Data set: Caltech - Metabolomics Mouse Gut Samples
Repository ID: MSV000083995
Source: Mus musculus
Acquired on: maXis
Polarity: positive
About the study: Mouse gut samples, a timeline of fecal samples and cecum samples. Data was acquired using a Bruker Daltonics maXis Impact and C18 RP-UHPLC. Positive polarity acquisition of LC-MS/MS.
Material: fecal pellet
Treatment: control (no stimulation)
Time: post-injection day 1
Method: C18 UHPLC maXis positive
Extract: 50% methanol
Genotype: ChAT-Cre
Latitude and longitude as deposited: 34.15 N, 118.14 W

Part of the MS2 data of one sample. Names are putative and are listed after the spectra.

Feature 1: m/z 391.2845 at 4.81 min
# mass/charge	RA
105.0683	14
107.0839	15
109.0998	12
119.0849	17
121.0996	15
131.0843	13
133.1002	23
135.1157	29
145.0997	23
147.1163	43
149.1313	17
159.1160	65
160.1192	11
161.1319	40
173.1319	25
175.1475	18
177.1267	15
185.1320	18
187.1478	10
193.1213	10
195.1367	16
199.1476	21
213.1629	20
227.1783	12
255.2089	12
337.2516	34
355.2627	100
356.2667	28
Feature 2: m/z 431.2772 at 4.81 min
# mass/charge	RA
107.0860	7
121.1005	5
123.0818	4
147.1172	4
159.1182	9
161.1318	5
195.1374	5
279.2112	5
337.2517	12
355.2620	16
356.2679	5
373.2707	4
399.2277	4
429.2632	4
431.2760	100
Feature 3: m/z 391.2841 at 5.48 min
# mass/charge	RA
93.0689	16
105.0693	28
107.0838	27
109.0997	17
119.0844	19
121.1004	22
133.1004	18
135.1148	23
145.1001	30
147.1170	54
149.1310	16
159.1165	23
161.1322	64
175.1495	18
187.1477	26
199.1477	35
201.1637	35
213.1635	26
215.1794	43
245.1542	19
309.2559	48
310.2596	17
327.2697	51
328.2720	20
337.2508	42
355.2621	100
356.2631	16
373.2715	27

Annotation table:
1 (391.2845): C24H39O4+; most likely C24H38O4 as [M+H]+. No structure assigned. Likely class: Steroids and steroid derivatives. Estimated probability 0.81.
Chance of each structure: CC(CCC(=O)O)C1CCC2C3CC(=O)C4CC(O)CCC4(C)C3CCC12C as [M+H]+ 16%; 3beta,7beta-Dihydroxychol-5-en-24-oic Acid, CC(CCC(=O)O)C1CCC2C3C(O)C=C4CC(O)CCC4(C)C3CCC12C as [M+H]+ 6%; Muricholic acid, CC(CCC(=O)O)C1CCC2C3C(O)C(O)C4CC(O)CCC4(C)C3CCC12C as [M+H-H2O]+ 4%; 12alpha-hydroxy-3-oxo-5beta-cholan-24-oate, CC(CCC(=O)O)C1CCC2C3CCC4CC(=O)CCC4(C)C3CC(O)C12C as [M+H]+ 4%; something else 70%
2 (431.2772): Ion formula C24H40NaO5+; adduct and structure open.
3 (391.2841): Peaks explained: 355.2621 C24H35O2+, 337.2508 C24H33O+, 309.2559 C23H33+, 161.1322 C12H17+. [M+H]+ of 12-Ketolithocholic acid (C24H38O4); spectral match. CC(CCC(=O)O)C1CCC2C3CCC4CC(O)CCC4(C)C3CC(=O)C12C. (Lipids and lipid-like molecules > Steroids and steroid derivatives)
